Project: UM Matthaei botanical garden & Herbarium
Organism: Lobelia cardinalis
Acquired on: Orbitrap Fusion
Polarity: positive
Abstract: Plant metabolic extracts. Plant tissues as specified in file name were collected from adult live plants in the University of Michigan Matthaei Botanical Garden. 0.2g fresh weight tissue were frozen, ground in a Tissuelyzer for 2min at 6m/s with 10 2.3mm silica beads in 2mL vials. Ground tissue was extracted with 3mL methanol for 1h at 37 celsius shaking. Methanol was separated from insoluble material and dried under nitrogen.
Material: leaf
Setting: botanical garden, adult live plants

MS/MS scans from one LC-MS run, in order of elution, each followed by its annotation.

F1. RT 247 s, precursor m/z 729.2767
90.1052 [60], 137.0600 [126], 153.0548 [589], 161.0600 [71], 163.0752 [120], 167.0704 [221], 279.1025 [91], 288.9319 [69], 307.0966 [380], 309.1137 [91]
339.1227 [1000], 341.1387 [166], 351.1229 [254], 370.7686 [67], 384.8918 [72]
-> Composition C37H45O15+; not identified further. Confidence 0.92.
Annotated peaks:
  351.1229 C21H19O5+
  341.1387 C20H21O5+
  339.1227 C20H19O5+
  309.1137 C19H17O4+
  307.0966 C19H15O4+
  288.9319 C4HO15+
  279.1025 C18H15O3+
  167.0704 C9H11O3+
  163.0752 C10H11O2+
  161.0600 C10H9O2+
  153.0548 C8H9O3+
  137.0600 C8H9O2+

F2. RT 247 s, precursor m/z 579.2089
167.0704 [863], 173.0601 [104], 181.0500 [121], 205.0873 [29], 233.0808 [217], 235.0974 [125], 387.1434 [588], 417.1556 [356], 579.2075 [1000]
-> Composition C28H35O13+; not identified further. Confidence 1.00.
Ranked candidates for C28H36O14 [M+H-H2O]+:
  COc1cc(C2OCC3(OC4OC(CO)C(O)C(O)C4O)C(c4cc(OC)c(O)c(OC)c4)OCC23)cc(OC)c1O, p=0.15
  none of these, p=0.85
Annotated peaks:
  579.2075 C28H35O13+ precursor
  417.1556 C22H25O8+ loss of C6H10O5
  387.1434 C21H23O7+ loss of C7H12O6
  235.0974 C13H15O4+
  233.0808 C13H13O4+
  181.0500 C9H9O4+
  173.0601 C11H9O2+
  167.0704 C9H11O3+

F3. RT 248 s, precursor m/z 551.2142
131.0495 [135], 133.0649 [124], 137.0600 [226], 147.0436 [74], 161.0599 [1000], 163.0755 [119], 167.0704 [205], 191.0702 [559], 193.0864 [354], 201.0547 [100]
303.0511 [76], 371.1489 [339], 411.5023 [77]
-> Ion C27H35O12+, likely [M+H]+ of C27H34O12; structure open. Confidence 0.70.
Annotated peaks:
  371.1489 C21H23O6+ loss of C6H12O6
  303.0511 C15H11O7+
  201.0547 C12H9O3+
  193.0864 C11H13O3+
  191.0702 C11H11O3+
  167.0704 C9H11O3+
  163.0755 C10H11O2+
  161.0599 C10H9O2+
  147.0436 C9H7O2+
  137.0600 C8H9O2+
  133.0649 C9H9O+
  131.0495 C9H7O+

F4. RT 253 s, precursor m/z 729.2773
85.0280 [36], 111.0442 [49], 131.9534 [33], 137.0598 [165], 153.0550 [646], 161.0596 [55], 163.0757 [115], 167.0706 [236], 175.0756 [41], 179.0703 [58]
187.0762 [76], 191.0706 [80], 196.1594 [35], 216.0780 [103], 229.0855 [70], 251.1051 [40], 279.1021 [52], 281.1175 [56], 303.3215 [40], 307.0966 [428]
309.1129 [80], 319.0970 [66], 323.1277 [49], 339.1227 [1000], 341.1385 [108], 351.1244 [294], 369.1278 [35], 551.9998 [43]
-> Composition C37H45O15+; not identified further. Confidence 0.92.
Annotated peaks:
  351.1244 C21H19O5+
  341.1385 C20H21O5+
  339.1227 C20H19O5+
  323.1277 C20H19O4+
  319.0970 C20H15O4+
  309.1129 C19H17O4+
  307.0966 C19H15O4+
  281.1175 C18H17O3+
  279.1021 C18H15O3+
  229.0855 C14H13O3+
  216.0780 C13H12O3+•
  191.0706 C11H11O3+
  187.0762 C12H11O2+
  179.0703 C10H11O3+
  175.0756 C11H11O2+
  167.0706 C9H11O3+
  163.0757 C10H11O2+
  161.0596 C10H9O2+
  153.0550 C8H9O3+
  137.0598 C8H9O2+
  111.0442 C6H7O2+

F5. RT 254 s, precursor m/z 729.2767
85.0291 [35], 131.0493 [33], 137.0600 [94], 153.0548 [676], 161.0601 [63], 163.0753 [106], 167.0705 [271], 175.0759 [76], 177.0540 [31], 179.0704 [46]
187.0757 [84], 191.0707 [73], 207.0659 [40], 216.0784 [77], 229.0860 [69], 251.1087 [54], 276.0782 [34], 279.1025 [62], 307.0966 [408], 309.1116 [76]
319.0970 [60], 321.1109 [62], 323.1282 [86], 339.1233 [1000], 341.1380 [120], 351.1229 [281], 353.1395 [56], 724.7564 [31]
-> Composition C37H45O15+; not identified further. Confidence 0.92.
Annotated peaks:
  353.1395 C21H21O5+
  351.1229 C21H19O5+
  341.1380 C20H21O5+
  339.1233 C20H19O5+
  323.1282 C20H19O4+
  321.1109 C20H17O4+
  319.0970 C20H15O4+
  309.1116 C19H17O4+
  307.0966 C19H15O4+
  279.1025 C18H15O3+
  229.0860 C14H13O3+
  191.0707 C11H11O3+
  187.0757 C12H11O2+
  179.0704 C10H11O3+
  175.0759 C11H11O2+
  167.0705 C9H11O3+
  163.0753 C10H11O2+
  161.0601 C10H9O2+
  153.0548 C8H9O3+
  137.0600 C8H9O2+

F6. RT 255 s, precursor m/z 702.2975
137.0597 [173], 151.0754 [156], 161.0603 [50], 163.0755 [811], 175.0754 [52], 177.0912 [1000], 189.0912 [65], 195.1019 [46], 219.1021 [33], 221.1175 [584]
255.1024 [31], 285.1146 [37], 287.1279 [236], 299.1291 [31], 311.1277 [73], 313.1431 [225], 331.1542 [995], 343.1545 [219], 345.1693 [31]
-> Ion C32H48NO16+, likely [M+NH4]+ of C32H44O16; structure open. Class: 2-arylbenzofuran flavonoids. Confidence 0.99.
Annotated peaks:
  343.1545 C20H23O5+
  331.1542 C19H23O5+
  313.1431 C19H21O4+
  311.1277 C19H19O4+
  287.1279 C17H19O4+
  221.1175 C13H17O3+
  195.1019 C11H15O3+
  189.0912 C12H13O2+
  177.0912 C11H13O2+
  175.0754 C11H11O2+
  163.0755 C10H11O2+
  161.0603 C10H9O2+
  151.0754 C9H11O2+
  137.0597 C8H9O2+

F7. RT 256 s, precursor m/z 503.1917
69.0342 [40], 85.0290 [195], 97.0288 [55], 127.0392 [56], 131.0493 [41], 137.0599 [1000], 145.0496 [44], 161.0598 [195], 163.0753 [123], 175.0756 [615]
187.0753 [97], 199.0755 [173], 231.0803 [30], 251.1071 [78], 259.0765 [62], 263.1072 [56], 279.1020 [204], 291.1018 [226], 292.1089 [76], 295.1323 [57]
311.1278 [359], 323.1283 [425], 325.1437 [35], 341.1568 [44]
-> Composition C26H31O10+; not identified further. Confidence 1.00.
Annotated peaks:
  323.1283 C20H19O4+ loss of C6H12O6
  311.1278 C19H19O4+ loss of C7H12O6
  295.1323 C19H19O3+
  291.1018 C19H15O3+
  279.1020 C18H15O3+
  263.1072 C18H15O2+
  259.0765 C18H11O2+
  251.1071 C17H15O2+
  199.0755 C13H11O2+
  187.0753 C12H11O2+
  175.0756 C11H11O2+
  163.0753 C10H11O2+
  161.0598 C10H9O2+
  145.0496 C6H9O4+
  137.0599 C8H9O2+
  131.0493 C9H7O+
  127.0392 C6H7O3+
  97.0288 C5H5O2+
  85.0290 C4H5O2+

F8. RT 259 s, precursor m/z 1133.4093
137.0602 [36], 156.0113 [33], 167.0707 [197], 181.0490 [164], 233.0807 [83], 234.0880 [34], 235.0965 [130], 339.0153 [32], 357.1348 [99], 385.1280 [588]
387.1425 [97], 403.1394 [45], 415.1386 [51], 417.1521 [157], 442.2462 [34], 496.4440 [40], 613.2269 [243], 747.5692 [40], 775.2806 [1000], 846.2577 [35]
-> Ion C54H69O26+, likely [2M+H]+ of C27H34O13; structure open. This ion alone may not settle the call. Confidence 0.90.
Annotated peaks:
  775.2806 C38H47O17+
  415.1386 C22H23O8+
  403.1394 C21H23O8+
  387.1425 C21H23O7+
  385.1280 C21H21O7+
  357.1348 C20H21O6+
  235.0965 C13H15O4+
  233.0807 C13H13O4+
  181.0490 C9H9O4+
  167.0707 C9H11O3+

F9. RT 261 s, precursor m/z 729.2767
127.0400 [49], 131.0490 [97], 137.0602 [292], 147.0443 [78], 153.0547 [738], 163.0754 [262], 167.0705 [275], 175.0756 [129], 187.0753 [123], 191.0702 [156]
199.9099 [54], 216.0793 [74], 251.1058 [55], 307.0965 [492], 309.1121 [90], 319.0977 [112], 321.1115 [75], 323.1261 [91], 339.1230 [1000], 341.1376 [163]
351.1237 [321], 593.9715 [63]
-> Composition C37H45O15+; not identified further. Confidence 0.92.
Annotated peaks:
  351.1237 C21H19O5+
  341.1376 C20H21O5+
  339.1230 C20H19O5+
  321.1115 C20H17O4+
  319.0977 C20H15O4+
  309.1121 C19H17O4+
  307.0965 C19H15O4+
  251.1058 C17H15O2+
  191.0702 C11H11O3+
  187.0753 C12H11O2+
  175.0756 C11H11O2+
  167.0705 C9H11O3+
  163.0754 C10H11O2+
  153.0547 C8H9O3+
  147.0443 C9H7O2+
  137.0602 C8H9O2+
  131.0490 C9H7O+
  127.0400 C6H7O3+

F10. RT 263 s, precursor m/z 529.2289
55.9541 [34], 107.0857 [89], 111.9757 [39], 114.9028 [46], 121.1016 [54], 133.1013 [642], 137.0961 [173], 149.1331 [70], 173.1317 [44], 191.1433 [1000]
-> Composition C25H37O12+; not identified further. Confidence 0.96.
Ranked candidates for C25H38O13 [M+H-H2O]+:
  CC1=CC(=O)CC(C)(C)C1C=CC(C)OC1OC(CO)C(OC2OC(C(=O)O)C(O)C(O)C2O)C(O)C1O, p=0.18
  CC1=CC(=O)CC(C)(C)C1C=CC(C)OC1OC(CO)C(O)C(O)C1OC1OC(C(=O)O)C(O)C(O)C1O, p=0.04
  none of these, p=0.78
Annotated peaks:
  191.1433 C13H19O+
  173.1317 C13H17+
  149.1331 C11H17+
  137.0961 C9H13O+
  133.1013 C10H13+
  121.1016 C9H13+
  107.0857 C8H11+

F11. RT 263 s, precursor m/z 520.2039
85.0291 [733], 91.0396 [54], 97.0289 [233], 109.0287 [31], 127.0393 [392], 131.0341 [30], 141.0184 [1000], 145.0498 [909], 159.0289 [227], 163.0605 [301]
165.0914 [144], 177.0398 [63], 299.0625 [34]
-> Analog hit: 2-(hydroxymethyl)-6-[[3,4,5-trihydroxy-6-(4-prop-2-enylphenoxy)oxan-2-yl]methoxy]oxane-3,4,5-triol | C=CCc1ccc(OC2OC(COC3OC(CO)C(O)C(O)C3O)C(O)C(O)C2O)cc1 | [M+NH4]+ | delta +43.9898 | +CO2. Likely C22H30O13, observed as [M+NH4]+. The link is tentative.
Annotated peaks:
  163.0605 C6H11O5+
  159.0289 C6H7O5+
  145.0498 C6H9O4+
  141.0184 C6H5O4+
  131.0341 C5H7O4+
  127.0393 C6H7O3+
  109.0287 C6H5O2+
  97.0289 C5H5O2+
  91.0396 C3H7O3+
  85.0291 C4H5O2+

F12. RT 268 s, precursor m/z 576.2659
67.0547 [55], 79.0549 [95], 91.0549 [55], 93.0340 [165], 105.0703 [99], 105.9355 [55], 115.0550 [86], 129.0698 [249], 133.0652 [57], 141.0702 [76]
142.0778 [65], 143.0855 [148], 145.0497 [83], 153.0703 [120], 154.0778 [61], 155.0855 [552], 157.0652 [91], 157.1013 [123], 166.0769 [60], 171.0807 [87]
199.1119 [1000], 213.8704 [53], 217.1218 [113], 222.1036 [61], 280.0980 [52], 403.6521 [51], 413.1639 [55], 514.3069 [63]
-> Ion C26H42NO13+, likely [M+NH4]+ of C26H38O13; structure open. Confidence 0.96.
Ranked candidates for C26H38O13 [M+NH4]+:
  OCC=CC#CC#CC=CC(CCCCO)OC1OC(CO)C(O)C(O)C1OC1OC(CO)C(O)C(O)C1O, p=0.10
  CC=CC#CC#CC(O)C(C=CCCCO)OC1OC(COC2OC(CO)C(O)C(O)C2O)C(O)C(O)C1O, p=0.07
  OCCCCC(C=CC#CC#CC=CCOC1OC(CO)C(O)C(O)C1O)OC1OC(CO)C(O)C(O)C1O, p=0.04
  none of these, p=0.79
Annotated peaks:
  413.1639 C16H29O12+ loss of C10H13NO
  280.0980 C17H14NO3+
  217.1218 C14H17O2+
  199.1119 C14H15O+
  171.0807 C12H11O+
  157.1013 C12H13+
  157.0652 C11H9O+
  155.0855 C12H11+
  153.0703 C12H9+
  145.0497 C6H9O4+
  143.0855 C11H11+
  141.0702 C11H9+
  133.0652 C9H9O+
  129.0698 C10H9+
  115.0550 C9H7+
  105.0703 C8H9+
  93.0340 C6H5O+
  91.0549 C7H7+
  79.0549 C6H7+
  67.0547 C5H7+

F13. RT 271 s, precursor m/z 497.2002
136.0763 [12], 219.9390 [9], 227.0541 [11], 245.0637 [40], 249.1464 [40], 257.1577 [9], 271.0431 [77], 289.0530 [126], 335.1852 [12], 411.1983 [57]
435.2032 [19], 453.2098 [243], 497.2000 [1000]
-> Ion C22H34NaO11+, likely [M+Na]+ of C22H34O11; structure open. Confidence 0.94.
Annotated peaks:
  497.2000 C22H34NaO11+ precursor
  453.2098 C21H34NaO9+ loss of CO2
  411.1983 C19H32NaO8+ loss of C3H2O3
  335.1852 C19H27O5+ loss of C3H7NaO6
  289.0530 C9H14NaO9+
  271.0431 C9H12NaO8+
  249.1464 C13H22NaO3+
  245.0637 C8H14NaO7+
  227.0541 C10H11O6+

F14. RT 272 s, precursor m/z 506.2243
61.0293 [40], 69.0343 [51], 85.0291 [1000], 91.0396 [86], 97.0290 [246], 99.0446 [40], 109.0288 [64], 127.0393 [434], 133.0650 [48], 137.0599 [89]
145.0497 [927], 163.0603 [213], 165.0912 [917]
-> Level 3: related to the [M+NH4]+ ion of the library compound, C=CCc1ccc(OC2OC(COC3OC(CO)C(O)C(O)C3O)C(O)C(O)C2O)c(O)c1, with +CH2 (+14.0157 Da). So [M+NH4]+ of C22H32O12. Reads as one more CH2 (methylated form or homolog).
Annotated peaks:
  165.0912 C10H13O2+
  163.0603 C6H11O5+
  145.0497 C6H9O4+
  137.0599 C8H9O2+
  133.0650 C9H9O+
  127.0393 C6H7O3+
  109.0288 C6H5O2+
  99.0446 C5H7O2+
  97.0290 C5H5O2+
  91.0396 C3H7O3+
  85.0291 C4H5O2+
  69.0343 C4H5O+
  61.0293 C2H5O2+

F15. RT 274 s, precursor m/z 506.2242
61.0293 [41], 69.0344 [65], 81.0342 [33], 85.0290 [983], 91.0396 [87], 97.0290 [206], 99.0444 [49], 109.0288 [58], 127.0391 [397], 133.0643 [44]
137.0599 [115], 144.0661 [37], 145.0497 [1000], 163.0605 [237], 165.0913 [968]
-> Level 3: related to the [M+NH4]+ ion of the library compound, C=CCc1ccc(OC2OC(COC3OC(CO)C(O)C(O)C3O)C(O)C(O)C2O)c(O)c1, with +CH2 (+14.0157 Da). That gives C22H32O12 ([M+NH4]+). Most simply one more CH2 (methylated form or homolog), position undetermined. Treat the relationship as a lead only.
Annotated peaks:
  165.0913 C10H13O2+
  163.0605 C6H11O5+
  145.0497 C6H9O4+
  137.0599 C8H9O2+
  133.0643 C9H9O+
  127.0391 C6H7O3+
  109.0288 C6H5O2+
  99.0444 C5H7O2+
  97.0290 C5H5O2+
  91.0396 C3H7O3+
  85.0290 C4H5O2+
  81.0342 C5H5O+
  69.0344 C4H5O+
  61.0293 C2H5O2+

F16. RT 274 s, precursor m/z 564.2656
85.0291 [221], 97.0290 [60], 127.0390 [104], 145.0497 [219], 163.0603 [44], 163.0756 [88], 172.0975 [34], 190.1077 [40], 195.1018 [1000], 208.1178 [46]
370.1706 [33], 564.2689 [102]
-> Ion C25H42NO13+, likely [M+NH4]+ of C25H38O13; structure open. Confidence 0.89.
Annotated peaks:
  564.2689 C25H42NO13+ precursor
  208.1178 C8H18NO5+
  195.1018 C11H15O3+
  163.0756 C10H11O2+
  163.0603 C6H11O5+
  145.0497 C6H9O4+
  127.0390 C6H7O3+
  97.0290 C5H5O2+
  85.0291 C4H5O2+

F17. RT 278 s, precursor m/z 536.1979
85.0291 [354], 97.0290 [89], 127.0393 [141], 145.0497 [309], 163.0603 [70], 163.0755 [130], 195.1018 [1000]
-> Ion C22H34NO14+, likely [M+NH4]+ of C22H30O14; structure open. Confidence 0.94.
Annotated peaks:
  195.1018 C11H15O3+
  163.0755 C10H11O2+
  163.0603 C6H11O5+
  145.0497 C6H9O4+
  127.0393 C6H7O3+
  97.0290 C5H5O2+
  85.0291 C4H5O2+

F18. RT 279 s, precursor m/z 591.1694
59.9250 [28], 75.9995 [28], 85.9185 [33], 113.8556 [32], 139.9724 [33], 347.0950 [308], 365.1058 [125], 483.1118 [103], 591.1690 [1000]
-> Ion C26H32NaO14+, likely [M+Na]+ of C26H32O14; structure open. Confidence 0.96.
Ranked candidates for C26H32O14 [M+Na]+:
  O=C(OCc1ccccc1)c1c(O)cccc1OC1OC(COC2OC(CO)C(O)C(O)C2O)C(O)C(O)C1O (in silico), p=0.13
  none of these, p=0.87
Annotated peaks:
  591.1690 C26H32NaO14+ precursor
  365.1058 C12H22NaO11+
  347.0950 C12H20NaO10+

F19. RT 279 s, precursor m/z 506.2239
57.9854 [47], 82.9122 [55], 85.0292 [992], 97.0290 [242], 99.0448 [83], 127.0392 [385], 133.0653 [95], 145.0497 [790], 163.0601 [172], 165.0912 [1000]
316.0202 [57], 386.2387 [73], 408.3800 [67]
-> Ion C22H36NO12+, likely [M+NH4]+ of C22H32O12; structure open. Confidence 0.99.
Ranked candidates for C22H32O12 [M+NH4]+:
  Eugenol gentiobioside, C=CCc1ccc(OC2OC(COC3OC(CO)C(O)C(O)C3O)C(O)C(O)C2O)c(OC)c1, p=0.48
  none of these, p=0.52
Annotated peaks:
  165.0912 C10H13O2+
  163.0601 C6H11O5+
  145.0497 C6H9O4+
  133.0653 C9H9O+
  127.0392 C6H7O3+
  99.0448 C5H7O2+
  97.0290 C5H5O2+
  85.0292 C4H5O2+

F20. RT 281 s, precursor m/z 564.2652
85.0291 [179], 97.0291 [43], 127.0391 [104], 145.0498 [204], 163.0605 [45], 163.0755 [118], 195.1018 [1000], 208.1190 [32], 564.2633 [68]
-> Ion C25H42NO13+, likely [M+NH4]+ of C25H38O13; structure open. Confidence 0.89.
Annotated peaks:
  564.2633 C25H42NO13+ precursor
  195.1018 C11H15O3+
  163.0755 C10H11O2+
  163.0605 C6H11O5+
  145.0498 C6H9O4+
  127.0391 C6H7O3+
  97.0291 C5H5O2+
  85.0291 C4H5O2+

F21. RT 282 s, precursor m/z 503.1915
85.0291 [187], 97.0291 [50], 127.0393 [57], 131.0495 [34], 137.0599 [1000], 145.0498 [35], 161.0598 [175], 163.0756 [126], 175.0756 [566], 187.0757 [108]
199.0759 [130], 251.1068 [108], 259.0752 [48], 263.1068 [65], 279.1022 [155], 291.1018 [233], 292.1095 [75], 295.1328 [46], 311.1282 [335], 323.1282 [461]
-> Composition C26H31O10+; not identified further. Confidence 1.00.
Annotated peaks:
  323.1282 C20H19O4+ loss of C6H12O6
  311.1282 C19H19O4+ loss of C7H12O6
  295.1328 C19H19O3+
  291.1018 C19H15O3+
  279.1022 C18H15O3+
  263.1068 C18H15O2+
  259.0752 C18H11O2+
  251.1068 C17H15O2+
  199.0759 C13H11O2+
  187.0757 C12H11O2+
  175.0756 C11H11O2+
  163.0756 C10H11O2+
  161.0598 C10H9O2+
  137.0599 C8H9O2+
  127.0393 C6H7O3+
  97.0291 C5H5O2+
  85.0291 C4H5O2+

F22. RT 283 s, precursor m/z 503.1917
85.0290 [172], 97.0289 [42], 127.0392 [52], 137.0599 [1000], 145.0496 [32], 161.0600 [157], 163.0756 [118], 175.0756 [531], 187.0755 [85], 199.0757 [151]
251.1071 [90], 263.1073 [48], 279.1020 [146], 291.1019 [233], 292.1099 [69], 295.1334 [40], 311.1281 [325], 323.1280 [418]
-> Composition C26H31O10+; not identified further. Confidence 1.00.
Annotated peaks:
  323.1280 C20H19O4+ loss of C6H12O6
  311.1281 C19H19O4+ loss of C7H12O6
  291.1019 C19H15O3+
  279.1020 C18H15O3+
  263.1073 C18H15O2+
  251.1071 C17H15O2+
  199.0757 C13H11O2+
  187.0755 C12H11O2+
  175.0756 C11H11O2+
  163.0756 C10H11O2+
  161.0600 C10H9O2+
  137.0599 C8H9O2+
  127.0392 C6H7O3+
  97.0289 C5H5O2+
  85.0290 C4H5O2+
